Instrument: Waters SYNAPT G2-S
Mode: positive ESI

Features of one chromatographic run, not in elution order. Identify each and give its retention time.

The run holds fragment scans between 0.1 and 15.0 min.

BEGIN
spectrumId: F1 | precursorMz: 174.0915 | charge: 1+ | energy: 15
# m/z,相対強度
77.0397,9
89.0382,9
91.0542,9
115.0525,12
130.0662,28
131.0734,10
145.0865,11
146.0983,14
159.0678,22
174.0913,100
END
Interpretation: The ion is C11H12NO+. Confidence 0.91. Observed at 2.6 min.
Annotated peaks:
  77.0397 = C6H5+ (loss of C5H7NO)
  89.0382 = C7H5+ (loss of C4H7NO)
  91.0542 = C7H7+ (loss of C4H5NO)
  130.0662 = C9H8N+ (loss of C2H4O)
  174.0913 = C11H12NO+ precursor

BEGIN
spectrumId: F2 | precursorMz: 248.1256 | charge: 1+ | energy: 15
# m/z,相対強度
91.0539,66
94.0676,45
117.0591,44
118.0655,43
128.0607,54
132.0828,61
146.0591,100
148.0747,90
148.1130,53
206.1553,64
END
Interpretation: The ion is C12H19NNaO3+. This ion alone may not settle the call. Confidence 0.98. Observed at 3.0 min.
Annotated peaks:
  91.0539 = C7H7+
  118.0655 = C8H8N+
  148.1130 = C10H14N+

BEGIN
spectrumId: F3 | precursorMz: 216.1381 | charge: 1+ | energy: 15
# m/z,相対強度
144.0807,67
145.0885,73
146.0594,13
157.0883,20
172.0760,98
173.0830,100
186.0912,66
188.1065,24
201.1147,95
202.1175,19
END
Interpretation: The ion is C14H18NO+. Confidence 0.98. Observed at 5.2 min.
Annotated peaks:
  144.0807 = C10H10N+ (loss of C4H8O)
  146.0594 = C9H8NO+ (loss of C5H10)
  172.0760 = C11H10NO+ (loss of C3H8)
  186.0912 = C12H12NO+ (loss of C2H6)
  188.1065 = C12H14NO+ (loss of C2H4)

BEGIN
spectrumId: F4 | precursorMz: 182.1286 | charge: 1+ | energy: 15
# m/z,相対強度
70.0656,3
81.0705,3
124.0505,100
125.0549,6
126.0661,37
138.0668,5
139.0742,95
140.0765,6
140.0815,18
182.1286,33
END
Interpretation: C9H16N3O+; most likely C9H15N3O as [M+H]+. No structure assigned. Confidence 0.97. Observed at 2.6 min.
Annotated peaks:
  124.0505 = C5H6N3O+ (loss of C4H10)
  126.0661 = C5H8N3O+ (loss of C4H8)
  138.0668 = C6H8N3O+ (loss of C3H8)
  140.0815 = C6H10N3O+ (loss of C3H6)
  182.1286 = C9H16N3O+ precursor

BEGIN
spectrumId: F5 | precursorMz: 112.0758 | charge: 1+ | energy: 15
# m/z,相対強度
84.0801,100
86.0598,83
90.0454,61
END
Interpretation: The ion is C6H10NO+. Confidence 0.97. Observed at 1.7 min.
Annotated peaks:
  84.0801 = C5H10N+ (loss of CO)
  86.0598 = C4H8NO+ (loss of C2H2)

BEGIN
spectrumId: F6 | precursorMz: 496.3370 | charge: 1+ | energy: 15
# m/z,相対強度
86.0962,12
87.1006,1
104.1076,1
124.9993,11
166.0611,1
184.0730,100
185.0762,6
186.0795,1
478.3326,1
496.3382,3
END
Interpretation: The ion is C24H51NO7P+. Confidence 0.99. Observed at 8.6 min.
Annotated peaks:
  86.0962 = C5H12N+
  124.9993 = C2H6O4P+
  184.0730 = C5H15NO4P+
  496.3382 = C24H51NO7P+ precursor

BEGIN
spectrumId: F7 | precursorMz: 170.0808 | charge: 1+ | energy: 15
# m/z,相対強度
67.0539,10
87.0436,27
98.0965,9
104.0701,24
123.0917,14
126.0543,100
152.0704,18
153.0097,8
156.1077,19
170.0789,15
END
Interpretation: The ion is C8H12NO3+. Confidence 0.93. Observed at 1.1 min.
Annotated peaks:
  67.0539 = C5H7+
  87.0436 = C4H7O2+ (loss of C4H5NO)
  98.0965 = C6H12N+ (loss of C2O3)
  104.0701 = C4H10NO2+ (loss of C4H2O)
  126.0543 = C6H8NO2+ (loss of C2H4O)
  152.0704 = C8H10NO2+ (loss of H2O)

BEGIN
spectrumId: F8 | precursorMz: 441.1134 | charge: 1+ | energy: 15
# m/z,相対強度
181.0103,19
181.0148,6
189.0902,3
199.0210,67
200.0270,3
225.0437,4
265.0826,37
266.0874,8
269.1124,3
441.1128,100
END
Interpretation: C21H22NaO9+; most likely C21H22O9 as [M+Na]+. No structure assigned. Confidence 0.94. Observed at 3.3 min.
Annotated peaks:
  181.0103 = C6H6NaO5+
  181.0148 = C8H5O5+
  199.0210 = C6H8NaO6+
  265.0826 = C15H14NaO3+
  441.1128 = C21H22NaO9+ precursor
Chance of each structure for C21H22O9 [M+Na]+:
  Equol 4'-O-glucuronide, O=C(O)C1OC(Oc2ccc(C3COc4cc(O)ccc4C3)cc2)C(O)C(O)C1O, p=0.12
  Equol 7-O-glucuronide, O=C(O)C1OC(Oc2ccc3c(c2)OCC(c2ccc(O)cc2)C3)C(O)C(O)C1O, p=0.10
  none of these, p=0.78

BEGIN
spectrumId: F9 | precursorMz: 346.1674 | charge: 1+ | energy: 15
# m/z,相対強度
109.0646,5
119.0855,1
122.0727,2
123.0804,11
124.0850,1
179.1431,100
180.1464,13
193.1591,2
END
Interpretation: The ion is C16H28NO5S+. Confidence 0.92. Observed at 7.7 min.
Annotated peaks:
  109.0646 = C7H9O+
  123.0804 = C8H11O+
  179.1431 = C12H19O+

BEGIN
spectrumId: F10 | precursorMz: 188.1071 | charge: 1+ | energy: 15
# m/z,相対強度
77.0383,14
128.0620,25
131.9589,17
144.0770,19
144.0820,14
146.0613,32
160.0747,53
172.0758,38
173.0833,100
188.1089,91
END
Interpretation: Best ion formula, uncertain: C12H14NO+. Confidence 0.90. Observed at 5.2 min.
Annotated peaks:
  77.0383 = C6H5+
  144.0820 = C10H10N+ (loss of C2H4O)
  146.0613 = C9H8NO+ (loss of C3H6)
  160.0747 = C10H10NO+ (loss of C2H4)
  172.0758 = C11H10NO+ (loss of CH4)
  188.1089 = C12H14NO+ precursor

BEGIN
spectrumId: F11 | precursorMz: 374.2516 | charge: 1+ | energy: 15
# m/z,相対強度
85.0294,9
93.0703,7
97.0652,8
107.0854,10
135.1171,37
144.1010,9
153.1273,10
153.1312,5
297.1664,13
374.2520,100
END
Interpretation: C19H36NO6+; most likely C19H35NO6 as [M+H]+. No structure assigned. Confidence 0.93. Observed at 5.6 min.
Annotated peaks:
  85.0294 = C4H5O2+
  93.0703 = C7H9+
  97.0652 = C6H9O+
  107.0854 = C8H11+
  135.1171 = C10H15+
  144.1010 = C7H14NO2+
  153.1273 = C10H17O+
  374.2520 = C19H36NO6+ precursor

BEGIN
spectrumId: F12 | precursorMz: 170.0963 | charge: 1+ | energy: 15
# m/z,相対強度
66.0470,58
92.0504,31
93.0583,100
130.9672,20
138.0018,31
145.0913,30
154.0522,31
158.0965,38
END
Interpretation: The ion is C12H12N+. Confidence 0.99. Observed at 11.8 min.
Annotated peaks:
  92.0504 = C6H6N+ (loss of C6H6)

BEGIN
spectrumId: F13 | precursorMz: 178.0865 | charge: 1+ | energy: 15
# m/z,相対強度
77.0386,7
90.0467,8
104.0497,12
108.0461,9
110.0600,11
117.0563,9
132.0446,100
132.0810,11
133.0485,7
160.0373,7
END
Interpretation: C10H12NO2+; most likely C10H11NO2 as [M+H]+. No structure assigned. Confidence 0.84. Observed at 1.7 min.
Annotated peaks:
  77.0386 = C6H5+
  104.0497 = C7H6N+ (loss of C3H6O2)
  110.0600 = C6H8NO+ (loss of C4H4O)
  132.0446 = C8H6NO+ (loss of C2H6O)
  132.0810 = C9H10N+ (loss of CH2O2)
Chance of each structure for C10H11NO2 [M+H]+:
  5-Hydroxytryptophol, OCCc1c[nH]c2ccc(O)cc12, p=0.12
  none of these, p=0.88

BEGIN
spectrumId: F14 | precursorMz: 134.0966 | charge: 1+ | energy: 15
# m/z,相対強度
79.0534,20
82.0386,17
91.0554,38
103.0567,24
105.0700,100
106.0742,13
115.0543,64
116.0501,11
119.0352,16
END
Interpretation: The ion is C9H12N+. Confidence 0.99. Observed at 3.2 min.
Annotated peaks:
  79.0534 = C6H7+ (loss of C3H5N)
  91.0554 = C7H7+ (loss of C2H5N)
  105.0700 = C8H9+ (loss of CH3N)

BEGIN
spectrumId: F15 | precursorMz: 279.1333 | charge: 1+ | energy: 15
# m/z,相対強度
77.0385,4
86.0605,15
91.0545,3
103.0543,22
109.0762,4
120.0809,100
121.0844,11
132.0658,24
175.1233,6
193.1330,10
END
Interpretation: C14H19N2O4+; most likely C14H18N2O4 as [M+H]+. No structure assigned. Confidence 0.95. Observed at 1.9 min.
Annotated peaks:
  86.0605 = C4H8NO+
  103.0543 = C8H7+
  120.0809 = C8H10N+
  132.0658 = C5H10NO3+
  175.1233 = C11H15N2+
  193.1330 = C11H17N2O+ (loss of C3H2O3)
Chance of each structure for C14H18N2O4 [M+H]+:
  NC(Cc1ccccc1)C(=O)N1CC(O)CC1C(=O)O, p=0.30
  NC(Cc1ccccc1)C(=O)OC1CNC(C(=O)O)C1, p=0.04
  CC(=O)CC(N)C(=O)NC(Cc1ccccc1)C(=O)O (in silico), p=0.03
  none of these, p=0.63

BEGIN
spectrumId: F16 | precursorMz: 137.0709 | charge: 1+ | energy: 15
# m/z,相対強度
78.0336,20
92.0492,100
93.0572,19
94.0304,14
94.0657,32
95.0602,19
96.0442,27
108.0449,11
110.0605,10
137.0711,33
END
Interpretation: The ion is C7H9N2O+. Confidence 1.00. Observed at 0.8 min.
Annotated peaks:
  78.0336 = C5H4N+ (loss of C2H5NO)
  92.0492 = C6H6N+ (loss of CH3NO)
  94.0657 = C6H8N+ (loss of HNCO)
  95.0602 = C5H7N2+ (loss of C2H2O)
  96.0442 = C5H6NO+ (loss of C2H3N)
  108.0449 = C6H6NO+ (loss of CH3N)
  110.0605 = C6H8NO+ (loss of HCN)
  137.0711 = C7H9N2O+ precursor

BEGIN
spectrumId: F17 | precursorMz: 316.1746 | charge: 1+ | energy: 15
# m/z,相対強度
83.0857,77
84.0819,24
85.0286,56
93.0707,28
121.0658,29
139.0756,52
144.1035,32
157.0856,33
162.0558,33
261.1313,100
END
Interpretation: [M+H]+ of CAR 8:2;O2, C15H25NO6 (rule-based lipid annotation). The places of the oxygens and of any double bond are not determined. Observed at 2.1 min.
Annotated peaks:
  83.0857 = C6H11+
  84.0819 = C5H10N+
  85.0286 = C4H5O2+
  93.0707 = C7H9+
  121.0658 = C8H9O+
  139.0756 = C8H11O2+
  157.0856 = C8H13O3+
  162.0558 = C9H8NO2+
  261.1313 = C12H21O6+ (loss of C3H5N)

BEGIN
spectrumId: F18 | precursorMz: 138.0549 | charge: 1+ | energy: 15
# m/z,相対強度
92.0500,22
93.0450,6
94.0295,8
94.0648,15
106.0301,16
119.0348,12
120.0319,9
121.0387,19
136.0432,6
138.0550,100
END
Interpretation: The ion is C7H8NO2+. Confidence 0.97. Observed at 0.8 min.
Annotated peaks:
  92.0500 = C6H6N+ (loss of CH2O2)
  94.0295 = C5H4NO+ (loss of C2H4O)
  94.0648 = C6H8N+ (loss of CO2)
  106.0301 = C6H4NO+ (loss of CH4O)
  138.0550 = C7H8NO2+ precursor

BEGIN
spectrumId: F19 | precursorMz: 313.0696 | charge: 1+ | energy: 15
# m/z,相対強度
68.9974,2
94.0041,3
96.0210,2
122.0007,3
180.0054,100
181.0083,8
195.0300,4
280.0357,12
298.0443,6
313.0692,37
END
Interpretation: C17H13O6+; most likely C17H12O6 as [M+H]+. No structure assigned. Confidence 0.99. Observed at 5.5 min.
Annotated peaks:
  195.0300 = C9H7O5+
  313.0692 = C17H13O6+ precursor
Chance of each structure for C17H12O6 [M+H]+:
  Betavulgarin, COc1c2c(cc3occ(-c4ccccc4O)c(=O)c13)OCO2, p=0.20
  Irisone A, COc1ccccc1-c1coc2cc3c(c(O)c2c1=O)OCO3, p=0.05
  COc1c2c(cc3oc(-c4ccccc4O)cc(=O)c13)OCO2 (in silico), p=0.04
  none of these, p=0.71

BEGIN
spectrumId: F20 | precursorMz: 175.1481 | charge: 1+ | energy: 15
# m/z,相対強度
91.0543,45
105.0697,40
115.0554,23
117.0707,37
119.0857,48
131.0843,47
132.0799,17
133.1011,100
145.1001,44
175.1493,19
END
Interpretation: The ion is C13H19+. Confidence 0.99. Observed at 4.1 min.
Annotated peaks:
  91.0543 = C7H7+ (loss of C6H12)
  105.0697 = C8H9+ (loss of C5H10)
  117.0707 = C9H9+ (loss of C4H10)
  119.0857 = C9H11+ (loss of C4H8)
  131.0843 = C10H11+ (loss of C3H8)
  133.1011 = C10H13+ (loss of C3H6)
  145.1001 = C11H13+ (loss of C2H6)
  175.1493 = C13H19+ precursor

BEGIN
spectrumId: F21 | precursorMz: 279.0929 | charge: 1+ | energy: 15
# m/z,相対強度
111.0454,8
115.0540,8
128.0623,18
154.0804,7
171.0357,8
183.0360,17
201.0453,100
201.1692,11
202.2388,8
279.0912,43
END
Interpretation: [M+H]+ of C18H15OP: Triphenylphosphine oxide, O=P(c1ccccc1)(c1ccccc1)c1ccccc1. Confidence 1.00. Observed at 12.6 min.
Annotated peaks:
  201.0453 = C12H10OP+ from *P(=O)(c1ccccc1)c1ccccc1
  279.0912 = C18H16OP+ precursor
Chance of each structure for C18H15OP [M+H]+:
  Triphenylphosphine oxide, O=P(c1ccccc1)(c1ccccc1)c1ccccc1, p=1.00
  none of these, p=0.00

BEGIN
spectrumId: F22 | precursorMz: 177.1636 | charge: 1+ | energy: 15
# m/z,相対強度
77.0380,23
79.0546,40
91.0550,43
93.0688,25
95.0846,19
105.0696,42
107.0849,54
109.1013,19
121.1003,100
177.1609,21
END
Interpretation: The ion is C13H21+. Confidence 0.98. Observed at 3.5 min.
Annotated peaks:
  77.0380 = C6H5+
  79.0546 = C6H7+ (loss of C7H14)
  91.0550 = C7H7+ (loss of C6H14)
  93.0688 = C7H9+ (loss of C6H12)
  95.0846 = C7H11+ (loss of C6H10)
  105.0696 = C8H9+ (loss of C5H12)
  107.0849 = C8H11+ (loss of C5H10)
  109.1013 = C8H13+ (loss of C5H8)
  121.1003 = C9H13+ (loss of C4H8)

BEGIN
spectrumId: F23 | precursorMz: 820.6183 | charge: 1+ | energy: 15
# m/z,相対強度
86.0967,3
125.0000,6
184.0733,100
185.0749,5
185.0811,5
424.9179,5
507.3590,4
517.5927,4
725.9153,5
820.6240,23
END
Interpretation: [M+H]+ of PC O-40:6, C48H86NO7P (rule-based lipid annotation). Only the total of carbons and double bonds is known. Observed at 12.2 min.
Annotated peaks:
  125.0000 = C2H6O4P+
  184.0733 = C5H15NO4P+
  185.0811 = C9H13O4+
  820.6240 = C48H87NO7P+ precursor
